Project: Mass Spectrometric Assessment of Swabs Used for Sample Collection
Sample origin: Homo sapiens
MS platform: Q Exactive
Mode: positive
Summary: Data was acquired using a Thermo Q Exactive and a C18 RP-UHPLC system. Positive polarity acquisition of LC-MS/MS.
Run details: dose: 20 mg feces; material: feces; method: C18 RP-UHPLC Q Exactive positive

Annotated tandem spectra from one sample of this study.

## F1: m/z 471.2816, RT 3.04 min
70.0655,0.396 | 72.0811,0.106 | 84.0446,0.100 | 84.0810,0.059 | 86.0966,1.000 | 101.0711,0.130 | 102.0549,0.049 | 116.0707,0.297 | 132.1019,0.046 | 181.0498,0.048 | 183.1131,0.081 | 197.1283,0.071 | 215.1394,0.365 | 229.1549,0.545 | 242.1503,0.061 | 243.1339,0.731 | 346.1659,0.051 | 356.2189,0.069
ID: Likely formula C22H38N4O7 ([M+H]+, ion C22H39N4O7+).
Assigned peaks: 356.2189 C17H30N3O5+; 346.1659 C19H24NO5+; 243.1339 C11H19N2O4+; 242.1503 C11H20N3O3+; 229.1549 C11H21N2O3+; 215.1394 C10H19N2O3+; 197.1283 C10H17N2O2+; 183.1131 C9H15N2O2+; 181.0498 C9H9O4+; 132.1019 C6H14NO2+; 116.0707 C5H10NO2+; 102.0549 C4H8NO2+; 101.0711 C4H9N2O+; 86.0966 C5H12N+; 84.0810 C5H10N+; 84.0446 C4H6NO+; 72.0811 C4H10N+; 70.0655 C4H8N+

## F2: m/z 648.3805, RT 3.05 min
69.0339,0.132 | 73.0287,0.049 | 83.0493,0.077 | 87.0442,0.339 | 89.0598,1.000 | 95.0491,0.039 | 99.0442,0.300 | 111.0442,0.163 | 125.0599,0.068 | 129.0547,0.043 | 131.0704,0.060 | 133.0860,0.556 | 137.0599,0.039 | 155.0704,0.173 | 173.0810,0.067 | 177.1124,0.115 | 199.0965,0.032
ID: Likely formula C28H54O15 ([M+NH4]+, ion C28H58NO15+).
Assigned peaks: 177.1124 C8H17O4+; 173.0810 C8H13O4+; 155.0704 C8H11O3+; 133.0860 C6H13O3+; 131.0704 C6H11O3+; 129.0547 C6H9O3+; 125.0599 C7H9O2+; 111.0442 C6H7O2+; 99.0442 C5H7O2+; 89.0598 C4H9O2+; 87.0442 C4H7O2+; 83.0493 C5H7O+; 73.0287 C3H5O2+; 69.0339 C4H5O+
Chance of each structure for C28H54O15 [M+NH4]+: OCCOCCOCCOCCOCCOCCOC1COC2C(OCCOCCOCCOCCOCCO)COC12 (in silico): 14%; other: 86%

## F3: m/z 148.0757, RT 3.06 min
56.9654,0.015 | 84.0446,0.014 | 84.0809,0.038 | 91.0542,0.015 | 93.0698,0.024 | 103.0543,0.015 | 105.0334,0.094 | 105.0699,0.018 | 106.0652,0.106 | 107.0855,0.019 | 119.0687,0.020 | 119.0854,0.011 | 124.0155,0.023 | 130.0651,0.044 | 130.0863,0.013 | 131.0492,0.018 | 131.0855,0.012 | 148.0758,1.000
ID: Composition C9H10NO+; not identified further.
Assigned peaks: 148.0758 precursor; 131.0492 C9H7O+ loss of NH3; 130.0651 C9H8N+ loss of H2O; 106.0652 C7H8N+ loss of C2H2O; 105.0699 C8H9+ loss of HNCO; 105.0334 C7H5O+ loss of C2H5N; 103.0543 C8H7+ loss of CH3NO; 93.0698 C7H9+ loss of C2HNO; 91.0542 C7H7+ loss of C2H3NO; 84.0446 C4H6NO+ loss of C5H4

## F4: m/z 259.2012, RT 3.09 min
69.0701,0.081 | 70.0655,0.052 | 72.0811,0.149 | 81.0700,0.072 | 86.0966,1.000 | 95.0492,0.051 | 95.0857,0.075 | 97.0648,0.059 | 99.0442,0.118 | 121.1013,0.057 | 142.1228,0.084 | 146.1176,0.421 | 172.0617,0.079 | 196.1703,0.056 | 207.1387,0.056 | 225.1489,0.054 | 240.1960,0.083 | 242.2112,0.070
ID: Likely formula C13H26N2O3 ([M+H]+, ion C13H27N2O3+).
Assigned peaks: 196.1703 C12H22NO+ loss of CH5NO2; 146.1176 C7H16NO2+; 142.1228 C8H16NO+; 121.1013 C9H13+; 99.0442 C5H7O2+; 97.0648 C6H9O+; 95.0857 C7H11+; 95.0492 C6H7O+; 86.0966 C5H12N+; 81.0700 C6H9+; 72.0811 C4H10N+; 70.0655 C4H8N+; 69.0701 C5H9+

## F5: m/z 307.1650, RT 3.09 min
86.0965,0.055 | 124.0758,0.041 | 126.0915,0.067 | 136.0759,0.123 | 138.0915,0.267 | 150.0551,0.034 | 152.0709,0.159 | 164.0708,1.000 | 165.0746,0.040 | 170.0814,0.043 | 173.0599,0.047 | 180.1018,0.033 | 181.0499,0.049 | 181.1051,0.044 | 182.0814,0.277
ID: Composition C16H23N2O4+; not identified further.
Assigned peaks: 182.0814 C9H12NO3+; 181.0499 C9H9O4+; 173.0599 C11H9O2+; 170.0814 C8H12NO3+; 164.0708 C9H10NO2+; 152.0709 C8H10NO2+; 138.0915 C8H12NO+; 136.0759 C8H10NO+; 126.0915 C7H12NO+; 124.0758 C7H10NO+; 86.0965 C5H12N+

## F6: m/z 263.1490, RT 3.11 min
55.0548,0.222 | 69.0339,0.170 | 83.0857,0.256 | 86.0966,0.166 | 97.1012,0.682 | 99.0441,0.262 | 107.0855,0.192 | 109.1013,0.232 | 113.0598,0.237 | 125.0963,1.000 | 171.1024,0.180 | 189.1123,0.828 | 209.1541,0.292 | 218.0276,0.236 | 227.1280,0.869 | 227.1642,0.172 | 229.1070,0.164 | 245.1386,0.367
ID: Best formula C12H22O6 as [M+H]+; not identified further.
Assigned peaks: 245.1386 C12H21O5+ loss of H2O; 229.1070 C11H17O5+ loss of CH6O; 227.1280 C12H19O4+ loss of 2 H2O; 189.1123 C9H17O4+ loss of C3H6O2; 171.1024 C9H15O3+ loss of C3H8O3; 125.0963 C8H13O+; 113.0598 C6H9O2+; 109.1013 C8H13+; 107.0855 C8H11+; 99.0441 C5H7O2+; 97.1012 C7H13+; 83.0857 C6H11+; 69.0339 C4H5O+; 55.0548 C4H7+

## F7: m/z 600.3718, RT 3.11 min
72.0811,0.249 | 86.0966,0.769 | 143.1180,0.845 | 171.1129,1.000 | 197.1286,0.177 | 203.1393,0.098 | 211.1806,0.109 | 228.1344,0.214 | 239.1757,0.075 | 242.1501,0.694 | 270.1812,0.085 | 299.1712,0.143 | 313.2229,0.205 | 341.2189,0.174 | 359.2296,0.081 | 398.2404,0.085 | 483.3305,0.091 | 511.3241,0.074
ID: Likely formula C27H49N7O8 ([M+H]+, ion C27H50N7O8+).
Assigned peaks: 511.3241 C24H43N6O6+ loss of C3H7NO2; 483.3305 C23H43N6O5+; 398.2404 C18H32N5O5+; 359.2296 C16H31N4O5+; 313.2229 C15H29N4O3+; 270.1812 C13H24N3O3+; 242.1501 C11H20N3O3+; 239.1757 C13H23N2O2+; 228.1344 C10H18N3O3+; 211.1806 C12H23N2O+; 203.1393 C9H19N2O3+; 197.1286 C10H17N2O2+; 171.1129 C8H15N2O2+; 143.1180 C7H15N2O+; 86.0966 C5H12N+; 72.0811 C4H10N+

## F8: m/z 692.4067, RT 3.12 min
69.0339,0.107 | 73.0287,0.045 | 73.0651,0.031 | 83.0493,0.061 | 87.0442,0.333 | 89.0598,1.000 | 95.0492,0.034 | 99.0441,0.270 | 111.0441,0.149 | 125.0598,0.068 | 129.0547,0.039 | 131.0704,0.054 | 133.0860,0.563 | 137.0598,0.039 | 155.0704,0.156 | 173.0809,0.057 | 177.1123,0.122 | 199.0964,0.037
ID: Likely formula C30H58O16 ([M+NH4]+, ion C30H62NO16+).
Assigned peaks: 177.1123 C8H17O4+; 173.0809 C8H13O4+; 155.0704 C8H11O3+; 133.0860 C6H13O3+; 131.0704 C6H11O3+; 125.0598 C7H9O2+; 111.0441 C6H7O2+; 99.0441 C5H7O2+; 89.0598 C4H9O2+; 87.0442 C4H7O2+; 83.0493 C5H7O+; 73.0287 C3H5O2+; 69.0339 C4H5O+

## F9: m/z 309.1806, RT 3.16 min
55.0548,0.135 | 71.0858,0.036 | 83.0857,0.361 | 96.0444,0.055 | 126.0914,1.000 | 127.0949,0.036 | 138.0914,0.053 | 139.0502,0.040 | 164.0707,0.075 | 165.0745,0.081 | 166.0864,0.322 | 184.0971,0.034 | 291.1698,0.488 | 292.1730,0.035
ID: Best ion formula, uncertain: C16H25N2O4+. This ion alone may not settle the call.
Assigned peaks: 291.1698 C16H23N2O3+ loss of H2O; 166.0864 C9H12NO2+; 164.0707 C9H10NO2+; 138.0914 C8H12NO+; 126.0914 C7H12NO+; 96.0444 C5H6NO+; 83.0857 C6H11+; 55.0548 C4H7+

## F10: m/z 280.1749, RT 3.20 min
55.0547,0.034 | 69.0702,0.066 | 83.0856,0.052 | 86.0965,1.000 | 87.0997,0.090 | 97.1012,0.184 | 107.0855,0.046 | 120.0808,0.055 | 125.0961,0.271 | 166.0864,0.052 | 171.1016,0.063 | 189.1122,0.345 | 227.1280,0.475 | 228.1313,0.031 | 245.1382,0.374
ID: Composition C12H26NO6+; not identified further.
Assigned peaks: 245.1382 C12H21O5+ loss of H2O + NH3; 227.1280 C12H19O4+ loss of 2 H2O + NH3; 189.1122 C9H17O4+ loss of C3H9NO2; 171.1016 C9H15O3+; 166.0864 C9H12NO2+; 125.0961 C8H13O+; 107.0855 C8H11+; 97.1012 C7H13+; 83.0856 C6H11+; 69.0702 C5H9+

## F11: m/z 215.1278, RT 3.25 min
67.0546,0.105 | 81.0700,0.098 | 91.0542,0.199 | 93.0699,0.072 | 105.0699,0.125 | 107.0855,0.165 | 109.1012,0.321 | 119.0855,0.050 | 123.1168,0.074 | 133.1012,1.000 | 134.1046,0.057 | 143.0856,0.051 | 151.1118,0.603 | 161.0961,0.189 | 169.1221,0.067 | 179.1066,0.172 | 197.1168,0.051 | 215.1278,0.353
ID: Tentative: 2-Undecenedioic acid (C11H18O4, [M+H]+), C(C=CC(=O)O)CCCCCCC(=O)O, or a close isomer.
Assigned peaks: 215.1278 precursor; 151.1118 C10H15O+ loss of CH2O2 + H2O; 133.1012 C10H13+ loss of CH6O4; 123.1168 C9H15+ loss of C2H4O4; 109.1012 C8H13+; 107.0855 C8H11+; 105.0699 C8H9+; 93.0699 C7H9+; 91.0542 C7H7+; 81.0700 C6H9+

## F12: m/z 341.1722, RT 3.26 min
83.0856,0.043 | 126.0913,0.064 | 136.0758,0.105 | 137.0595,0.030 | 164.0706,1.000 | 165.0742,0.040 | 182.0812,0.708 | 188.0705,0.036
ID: No confident match or formula.

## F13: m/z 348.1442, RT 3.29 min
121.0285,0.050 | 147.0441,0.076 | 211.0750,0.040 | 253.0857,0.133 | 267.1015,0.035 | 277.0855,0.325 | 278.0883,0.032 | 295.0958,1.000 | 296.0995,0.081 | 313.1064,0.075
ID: Likely formula C18H18O6 ([M+NH4]+, ion C18H22NO6+).
Assigned peaks: 313.1064 C18H17O5+ loss of H2O + NH3; 295.0958 C18H15O4+ loss of 2 H2O + NH3; 277.0855 C18H13O3+ loss of H9NO3; 253.0857 C16H13O3+ loss of C2H9NO3; 211.0750 C14H11O2+; 147.0441 C9H7O2+; 121.0285 C7H5O2+
Chance of each structure for C18H18O6 [M+NH4]+: O=C(O)CCc1ccc(Oc2cc(CCC(=O)O)ccc2O)cc1: 9%; O=C(O)CCc1ccc(O)c(-c2cc(CCC(=O)O)ccc2O)c1: 8%; O=C(O)CC(c1cccc(O)c1)C(CC(=O)O)c1cccc(O)c1 (in silico): 3%; other: 80%

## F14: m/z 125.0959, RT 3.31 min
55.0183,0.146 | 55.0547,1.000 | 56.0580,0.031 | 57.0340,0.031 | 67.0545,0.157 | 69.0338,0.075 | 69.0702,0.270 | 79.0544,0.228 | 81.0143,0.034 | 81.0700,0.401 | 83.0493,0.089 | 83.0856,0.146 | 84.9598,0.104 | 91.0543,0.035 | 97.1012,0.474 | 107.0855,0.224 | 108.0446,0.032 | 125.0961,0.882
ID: Composition C8H13O+; not identified further.
Assigned peaks: 125.0961 precursor; 107.0855 C8H11+ loss of H2O; 97.1012 C7H13+ loss of CO; 83.0856 C6H11+ loss of C2H2O; 83.0493 C5H7O+ loss of C3H6; 81.0700 C6H9+ loss of C2H4O; 79.0544 C6H7+ loss of C2H6O; 69.0702 C5H9+ loss of C3H4O; 69.0338 C4H5O+ loss of C4H8; 67.0545 C5H7+ loss of C3H6O; 55.0547 C4H7+ loss of C4H6O; 55.0183 C3H3O+ loss of C5H10

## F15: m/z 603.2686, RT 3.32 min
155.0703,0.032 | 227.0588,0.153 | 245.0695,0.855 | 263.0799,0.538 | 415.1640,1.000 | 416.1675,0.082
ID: No confident match or formula.

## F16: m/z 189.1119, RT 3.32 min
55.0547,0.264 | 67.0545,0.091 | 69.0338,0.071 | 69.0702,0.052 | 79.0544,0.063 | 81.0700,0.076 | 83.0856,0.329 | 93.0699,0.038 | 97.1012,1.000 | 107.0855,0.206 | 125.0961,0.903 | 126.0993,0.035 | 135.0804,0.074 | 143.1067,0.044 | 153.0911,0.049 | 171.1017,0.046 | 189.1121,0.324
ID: Putatively Azelaic acid (C9H16O4, [M+H]+): O=C(O)CCCCCCCC(=O)O.
Assigned peaks: 189.1121 precursor; 171.1017 C9H15O3+ loss of H2O; 153.0911 C9H13O2+ loss of 2 H2O; 143.1067 C8H15O2+ loss of CH2O2; 135.0804 C9H11O+ loss of 3 H2O; 125.0961 C8H13O+ loss of CH2O2 + H2O; 107.0855 C8H11+ loss of CH6O4; 97.1012 C7H13+ loss of C2H4O4; 93.0699 C7H9+ loss of C2H8O4; 83.0856 C6H11+; 81.0700 C6H9+; 79.0544 C6H7+; 69.0702 C5H9+; 69.0338 C4H5O+; 67.0545 C5H7+; 55.0547 C4H7+

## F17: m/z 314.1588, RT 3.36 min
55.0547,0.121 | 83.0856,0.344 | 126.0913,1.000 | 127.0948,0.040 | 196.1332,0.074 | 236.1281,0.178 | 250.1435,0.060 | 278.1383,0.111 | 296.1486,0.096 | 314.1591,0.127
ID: Composition C15H24NO6+; not identified further.
Assigned peaks: 314.1591 precursor; 296.1486 C15H22NO5+ loss of H2O; 278.1383 C15H20NO4+ loss of 2 H2O; 250.1435 C14H20NO3+ loss of CH2O2 + H2O; 236.1281 C13H18NO3+ loss of C2H6O3; 196.1332 C11H18NO2+; 126.0913 C7H12NO+; 83.0856 C6H11+; 55.0547 C4H7+

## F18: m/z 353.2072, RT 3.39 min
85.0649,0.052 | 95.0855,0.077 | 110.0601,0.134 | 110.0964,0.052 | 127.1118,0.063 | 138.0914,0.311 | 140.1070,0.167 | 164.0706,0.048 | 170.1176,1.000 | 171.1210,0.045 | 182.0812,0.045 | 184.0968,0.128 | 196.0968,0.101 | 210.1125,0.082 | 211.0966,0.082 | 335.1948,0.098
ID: Ion C18H29N2O5+; neutral C18H28N2O5, RDBE 6; structure open.
Assigned peaks: 335.1948 C18H27N2O4+ loss of H2O; 211.0966 C11H15O4+; 210.1125 C11H16NO3+; 196.0968 C10H14NO3+; 184.0968 C9H14NO3+; 182.0812 C9H12NO3+; 170.1176 C9H16NO2+; 164.0706 C9H10NO2+; 140.1070 C8H14NO+; 138.0914 C8H12NO+; 127.1118 C8H15O+; 110.0964 C7H12N+; 110.0601 C6H8NO+; 95.0855 C7H11+; 85.0649 C5H9O+

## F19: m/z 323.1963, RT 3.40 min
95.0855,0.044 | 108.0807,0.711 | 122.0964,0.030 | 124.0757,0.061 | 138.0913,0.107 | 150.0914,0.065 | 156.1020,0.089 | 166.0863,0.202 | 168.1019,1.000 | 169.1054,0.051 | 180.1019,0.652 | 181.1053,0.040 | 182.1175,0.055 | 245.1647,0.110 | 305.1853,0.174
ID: Best ion formula, uncertain: C17H27N2O4+.
Assigned peaks: 305.1853 C17H25N2O3+ loss of H2O; 245.1647 C15H21N2O+ loss of C2H6O3; 182.1175 C10H16NO2+; 180.1019 C10H14NO2+; 168.1019 C9H14NO2+; 166.0863 C9H12NO2+; 156.1020 C8H14NO2+; 150.0914 C9H12NO+; 138.0913 C8H12NO+; 124.0757 C7H10NO+; 108.0807 C7H10N+; 95.0855 C7H11+

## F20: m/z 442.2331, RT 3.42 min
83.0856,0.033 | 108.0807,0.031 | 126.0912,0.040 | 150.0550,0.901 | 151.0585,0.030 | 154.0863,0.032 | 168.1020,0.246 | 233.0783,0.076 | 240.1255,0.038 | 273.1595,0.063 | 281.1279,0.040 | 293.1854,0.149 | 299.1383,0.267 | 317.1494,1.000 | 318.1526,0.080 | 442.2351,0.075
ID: Composition C24H32N3O5+; not identified further.
Assigned peaks: 442.2351 precursor; 317.1494 C17H21N2O4+; 299.1383 C17H19N2O3+; 293.1854 C16H25N2O3+; 281.1279 C17H17N2O2+; 273.1595 C16H21N2O2+; 168.1020 C9H14NO2+; 150.0550 C8H8NO2+; 126.0912 C7H12NO+

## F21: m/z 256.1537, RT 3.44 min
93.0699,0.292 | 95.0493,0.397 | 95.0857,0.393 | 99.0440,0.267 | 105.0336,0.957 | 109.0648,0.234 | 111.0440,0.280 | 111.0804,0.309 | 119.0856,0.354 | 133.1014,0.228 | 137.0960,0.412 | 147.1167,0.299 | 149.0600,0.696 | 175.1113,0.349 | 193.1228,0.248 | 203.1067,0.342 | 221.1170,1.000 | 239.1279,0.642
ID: Best ion formula, uncertain: C13H22NO4+.
Assigned peaks: 239.1279 C13H19O4+ loss of NH3; 221.1170 C13H17O3+ loss of H2O + NH3; 203.1067 C13H15O2+ loss of 2 H2O + NH3; 193.1228 C12H17O2+ loss of CH5NO2; 175.1113 C12H15O+ loss of CH7NO3; 147.1167 C11H15+; 137.0960 C9H13O+; 133.1014 C10H13+; 119.0856 C9H11+; 111.0804 C7H11O+; 111.0440 C6H7O2+; 109.0648 C7H9O+; 105.0336 C7H5O+; 99.0440 C5H7O2+; 95.0857 C7H11+; 95.0493 C6H7O+; 93.0699 C7H9+

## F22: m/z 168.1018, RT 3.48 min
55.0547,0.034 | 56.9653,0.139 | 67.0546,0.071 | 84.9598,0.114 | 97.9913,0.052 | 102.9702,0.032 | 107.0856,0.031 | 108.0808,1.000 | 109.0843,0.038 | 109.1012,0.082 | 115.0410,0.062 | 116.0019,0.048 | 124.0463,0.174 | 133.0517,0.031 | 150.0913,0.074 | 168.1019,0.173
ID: Likely formula C9H13NO2 ([M+H]+, ion C9H14NO2+).
Assigned peaks: 168.1019 precursor; 150.0913 C9H12NO+ loss of H2O; 109.1012 C8H13+ loss of CHNO2; 108.0808 C7H10N+ loss of C2H4O2; 67.0546 C5H7+

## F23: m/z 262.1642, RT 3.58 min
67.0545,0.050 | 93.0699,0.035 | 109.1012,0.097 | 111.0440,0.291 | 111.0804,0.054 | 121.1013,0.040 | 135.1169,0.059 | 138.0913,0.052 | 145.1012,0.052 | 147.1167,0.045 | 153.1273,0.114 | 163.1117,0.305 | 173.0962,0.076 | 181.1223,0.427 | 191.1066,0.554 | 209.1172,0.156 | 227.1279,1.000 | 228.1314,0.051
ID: Likely formula C12H20O5 ([M+NH4]+, ion C12H24NO5+).
Assigned peaks: 227.1279 C12H19O4+ loss of H2O + NH3; 209.1172 C12H17O3+ loss of 2 H2O + NH3; 191.1066 C12H15O2+ loss of H9NO3; 181.1223 C11H17O2+ loss of CH7NO3; 173.0962 C12H13O+ loss of H11NO4; 163.1117 C11H15O+ loss of CH9NO4; 153.1273 C10H17O+; 147.1167 C11H15+; 145.1012 C11H13+; 135.1169 C10H15+; 111.0804 C7H11O+; 111.0440 C6H7O2+; 109.1012 C8H13+; 67.0545 C5H7+
Chance of each structure for C12H20O5 [M+NH4]+: 4-Oxododecanedioic acid, O=C(O)CCCCCCCC(=O)CCC(=O)O: 30%; 6-Oxododecanedioic acid, O=C(O)CCCCCC(=O)CCCCC(=O)O: 4%; other: 66%

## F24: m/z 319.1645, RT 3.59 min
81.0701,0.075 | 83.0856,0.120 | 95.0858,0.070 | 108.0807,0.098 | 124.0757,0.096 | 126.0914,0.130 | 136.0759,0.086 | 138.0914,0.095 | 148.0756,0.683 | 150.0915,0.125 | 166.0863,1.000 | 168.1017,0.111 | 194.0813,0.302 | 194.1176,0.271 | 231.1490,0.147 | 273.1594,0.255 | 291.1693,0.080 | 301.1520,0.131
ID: Likely formula C17H22N2O4 ([M+H]+, ion C17H23N2O4+).
Assigned peaks: 291.1693 C16H23N2O3+ loss of CO; 273.1594 C16H21N2O2+ loss of CH2O2; 231.1490 C14H19N2O+ loss of C3H4O3; 194.1176 C11H16NO2+; 194.0813 C10H12NO3+; 168.1017 C9H14NO2+; 166.0863 C9H12NO2+; 150.0915 C9H12NO+; 148.0756 C9H10NO+; 138.0914 C8H12NO+; 136.0759 C8H10NO+; 126.0914 C7H12NO+; 124.0757 C7H10NO+; 108.0807 C7H10N+; 95.0858 C7H11+; 83.0856 C6H11+; 81.0701 C6H9+

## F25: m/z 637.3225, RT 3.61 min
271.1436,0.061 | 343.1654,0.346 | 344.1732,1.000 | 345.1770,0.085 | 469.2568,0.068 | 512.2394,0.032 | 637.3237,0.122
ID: Unassigned.

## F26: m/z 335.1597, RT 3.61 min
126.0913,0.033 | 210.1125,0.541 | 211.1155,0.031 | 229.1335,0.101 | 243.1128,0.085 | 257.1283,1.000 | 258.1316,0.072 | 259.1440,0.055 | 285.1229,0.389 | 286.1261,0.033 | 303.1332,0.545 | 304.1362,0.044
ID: Likely formula C17H22N2O5 ([M+H]+, ion C17H23N2O5+).
Assigned peaks: 303.1332 C16H19N2O4+ loss of CH4O; 285.1229 C16H17N2O3+ loss of CH6O2; 259.1440 C15H19N2O2+ loss of C2H4O3; 257.1283 C15H17N2O2+ loss of C2H6O3; 243.1128 C14H15N2O2+ loss of C3H8O3; 229.1335 C14H17N2O+; 210.1125 C11H16NO3+

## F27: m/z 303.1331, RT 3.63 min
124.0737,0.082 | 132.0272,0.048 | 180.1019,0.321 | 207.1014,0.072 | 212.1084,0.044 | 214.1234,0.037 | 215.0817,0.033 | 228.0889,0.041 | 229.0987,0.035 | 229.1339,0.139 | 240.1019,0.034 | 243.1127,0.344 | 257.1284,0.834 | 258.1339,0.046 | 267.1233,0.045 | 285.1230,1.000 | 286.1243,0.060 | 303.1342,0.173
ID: Composition C16H19N2O4+; not identified further.
Assigned peaks: 303.1342 precursor; 285.1230 C16H17N2O3+ loss of H2O; 257.1284 C15H17N2O2+ loss of CH2O2; 243.1127 C14H15N2O2+ loss of C2H4O2; 229.1339 C14H17N2O+ loss of C2H2O3; 207.1014 C12H15O3+ loss of C4H4N2O; 180.1019 C10H14NO2+

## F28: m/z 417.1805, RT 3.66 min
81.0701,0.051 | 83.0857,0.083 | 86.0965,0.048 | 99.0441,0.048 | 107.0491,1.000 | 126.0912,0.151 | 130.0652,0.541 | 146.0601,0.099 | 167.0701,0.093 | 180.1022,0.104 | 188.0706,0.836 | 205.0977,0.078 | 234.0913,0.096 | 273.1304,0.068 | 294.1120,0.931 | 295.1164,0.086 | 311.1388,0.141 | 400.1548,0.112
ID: Likely formula C25H24N2O4 ([M+H]+, ion C25H25N2O4+).
Assigned peaks: 400.1548 C25H22NO4+ loss of NH3; 311.1388 C18H19N2O3+; 294.1120 C18H16NO3+; 234.0913 C16H12NO+; 205.0977 C11H13N2O2+; 188.0706 C11H10NO2+; 180.1022 C10H14NO2+; 167.0701 C9H11O3+; 146.0601 C9H8NO+; 130.0652 C9H8N+; 126.0912 C7H12NO+; 107.0491 C7H7O+; 99.0441 C5H7O2+; 86.0965 C5H12N+; 83.0857 C6H11+; 81.0701 C6H9+

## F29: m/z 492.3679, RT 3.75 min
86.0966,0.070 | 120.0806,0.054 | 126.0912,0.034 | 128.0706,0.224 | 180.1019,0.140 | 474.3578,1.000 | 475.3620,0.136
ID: Best ion formula, uncertain: C29H50NO5+.
Assigned peaks: 474.3578 C29H48NO4+ loss of H2O; 180.1019 C10H14NO2+; 128.0706 C6H10NO2+; 120.0806 C8H10N+; 86.0966 C5H12N+
